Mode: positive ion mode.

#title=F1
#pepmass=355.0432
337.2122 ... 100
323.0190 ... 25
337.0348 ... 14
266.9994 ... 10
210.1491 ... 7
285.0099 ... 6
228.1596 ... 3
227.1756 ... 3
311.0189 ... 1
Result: Not annotated. RT 43.6 min.

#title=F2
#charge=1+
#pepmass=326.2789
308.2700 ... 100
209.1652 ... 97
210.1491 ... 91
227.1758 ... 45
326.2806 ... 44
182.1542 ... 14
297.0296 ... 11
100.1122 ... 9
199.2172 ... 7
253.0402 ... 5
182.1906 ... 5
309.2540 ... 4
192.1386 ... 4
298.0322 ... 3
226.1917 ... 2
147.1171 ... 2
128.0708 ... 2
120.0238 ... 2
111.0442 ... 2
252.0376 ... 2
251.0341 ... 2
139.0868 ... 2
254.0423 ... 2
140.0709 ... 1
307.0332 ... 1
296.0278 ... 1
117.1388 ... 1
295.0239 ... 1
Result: The ion is C18H36N3O2+. (p = 0.99). RT 44.1 min.
Ranked candidates for C18H35N3O2 [M+H]+: O=C1CCCCC(=O)NCCCCCCNCCCCCCN1 (in silico) 14% | other 86%

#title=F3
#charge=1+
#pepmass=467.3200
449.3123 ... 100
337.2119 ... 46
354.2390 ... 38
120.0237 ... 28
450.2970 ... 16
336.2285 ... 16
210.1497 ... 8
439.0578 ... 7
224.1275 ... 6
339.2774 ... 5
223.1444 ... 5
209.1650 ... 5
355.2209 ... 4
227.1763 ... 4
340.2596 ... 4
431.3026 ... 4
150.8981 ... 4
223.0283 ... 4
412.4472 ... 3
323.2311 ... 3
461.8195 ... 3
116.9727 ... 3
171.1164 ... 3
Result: The ion is C24H43N4O5+. (p = 0.99). RT 44.3 min.

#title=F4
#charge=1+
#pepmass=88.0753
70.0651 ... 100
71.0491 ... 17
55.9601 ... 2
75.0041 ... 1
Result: Ion C4H10NO+, likely [M+H]+ of C4H9NO; structure open. (p = 0.91). RT 44.3 min.
Ranked candidates for C4H9NO [M+H]+: 3-aminobut-3-en-2-ol, C=C(N)C(C)O 18% | 2-methylazetidin-2-ol, CC1(O)CCN1 15% | 3-methylazetidin-2-ol, CC1CNC1O 6% | other 61%

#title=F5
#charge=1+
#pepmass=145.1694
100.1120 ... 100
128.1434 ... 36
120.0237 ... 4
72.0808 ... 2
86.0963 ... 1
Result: Ion C8H21N2+, likely [M+H]+ of C8H20N2; structure open. Class: Organonitrogen compounds. (p = 0.99). RT 44.4 min.

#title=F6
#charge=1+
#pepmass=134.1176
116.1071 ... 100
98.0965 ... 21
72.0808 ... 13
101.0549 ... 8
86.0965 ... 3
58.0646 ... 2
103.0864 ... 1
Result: Ion C6H16NO2+, likely [M+H]+ of C6H15NO2; structure open. Class: Organonitrogen compounds. (p = 0.94). RT 44.7 min.

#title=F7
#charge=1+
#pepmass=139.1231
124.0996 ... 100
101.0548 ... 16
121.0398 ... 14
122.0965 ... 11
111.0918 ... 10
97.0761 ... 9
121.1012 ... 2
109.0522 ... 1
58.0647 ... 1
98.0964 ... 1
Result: Ion C8H15N2+, likely [M+H]+ of C8H14N2; structure open. (p = 0.97). RT 44.8 min.
Ranked candidates for C8H14N2 [M+H]+: 2,3,5,6-tetramethyl-1,2-dihydropyrazine, CC1=NC(C)=C(C)NC1C 13% | 5-methyl-6-propan-2-yl-2,3-dihydropyrazine, CC1=NCCN=C1C(C)C 13% | 5,6,7-trimethyl-2,3-dihydro-1H-1,4-diazepine, CC1=NCCNC(C)=C1C 3% | other 71%

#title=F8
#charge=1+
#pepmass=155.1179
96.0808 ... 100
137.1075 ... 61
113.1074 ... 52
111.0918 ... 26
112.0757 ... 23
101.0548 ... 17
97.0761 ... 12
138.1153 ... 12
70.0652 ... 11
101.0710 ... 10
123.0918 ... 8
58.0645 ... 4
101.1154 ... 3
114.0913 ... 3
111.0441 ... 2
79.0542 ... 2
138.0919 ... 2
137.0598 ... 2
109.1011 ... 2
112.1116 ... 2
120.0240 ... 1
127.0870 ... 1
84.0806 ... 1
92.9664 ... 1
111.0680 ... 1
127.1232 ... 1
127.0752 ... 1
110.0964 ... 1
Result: The ion is C8H15N2O+. (p = 0.99). RT 44.8 min.

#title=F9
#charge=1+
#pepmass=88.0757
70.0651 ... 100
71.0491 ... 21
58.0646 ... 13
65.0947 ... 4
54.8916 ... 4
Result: Ion C4H10NO+, likely [M+H]+ of C4H9NO; structure open. (p = 0.89). RT 45.4 min.
Ranked candidates for C4H9NO [M+H]+: 2-methylazetidin-2-ol, CC1(O)CCN1 23% | 1-aminocyclobutan-1-ol, NC1(O)CCC1 11% | 2-(methylamino)prop-2-en-1-ol, C=C(CO)NC 10% | other 56%

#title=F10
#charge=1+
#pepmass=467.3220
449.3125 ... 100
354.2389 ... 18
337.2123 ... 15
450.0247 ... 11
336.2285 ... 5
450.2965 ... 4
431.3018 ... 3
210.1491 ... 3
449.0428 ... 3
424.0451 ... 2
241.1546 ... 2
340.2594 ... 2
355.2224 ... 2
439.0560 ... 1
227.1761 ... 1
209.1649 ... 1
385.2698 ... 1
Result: The ion is C24H43N4O5+. (p = 0.99). RT 45.4 min.

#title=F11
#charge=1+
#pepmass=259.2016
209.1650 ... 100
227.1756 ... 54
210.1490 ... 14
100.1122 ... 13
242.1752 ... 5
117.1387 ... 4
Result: Ion C13H27N2O3+, likely [M+H]+ of C13H26N2O3; structure open. Class: Fatty Acyls. (p = 0.95). RT 46.4 min.
Ranked candidates for C13H26N2O3 [M+H]+: methyl 6-(6-aminohexylamino)-6-oxohexanoate, COC(=O)CCCCC(=O)NCCCCCCN 47% | 7-(6-aminohexylamino)-7-oxoheptanoic acid, NCCCCCCNC(=O)CCCCCC(=O)O 9% | other 44%

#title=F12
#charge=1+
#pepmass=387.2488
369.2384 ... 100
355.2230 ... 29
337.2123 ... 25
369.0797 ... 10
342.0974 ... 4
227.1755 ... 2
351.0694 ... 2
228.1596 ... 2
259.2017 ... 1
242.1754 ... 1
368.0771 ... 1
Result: Ion C19H35N2O6+, likely [M+H]+ of C19H34N2O6; structure open. (p = 0.99). RT 49.5 min.
Ranked candidates for C19H34N2O6 [M+H]+: COC(=O)CCCCC(=O)NCCCCCCNC(=O)CCCCC(=O)O (in silico) 14% | other 86%

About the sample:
Source given for the study: environmental samples
Instrument: LTQ Orbitrap Velos Pro
Preparation in this study: Filtered stream water, nano-HPLC on in-house C18 column (ACN/water/formic acid gradient), LTQ Orbitrap Velos Pro, positive ESI, data-dependent top 5 CID MS2.
Setting: Laurel stream
Microcosm type: biotic
Health: hydraulic fracturing impacted
Time: day 21
Treatment: DBNPA biocide
Material: stream water
Study: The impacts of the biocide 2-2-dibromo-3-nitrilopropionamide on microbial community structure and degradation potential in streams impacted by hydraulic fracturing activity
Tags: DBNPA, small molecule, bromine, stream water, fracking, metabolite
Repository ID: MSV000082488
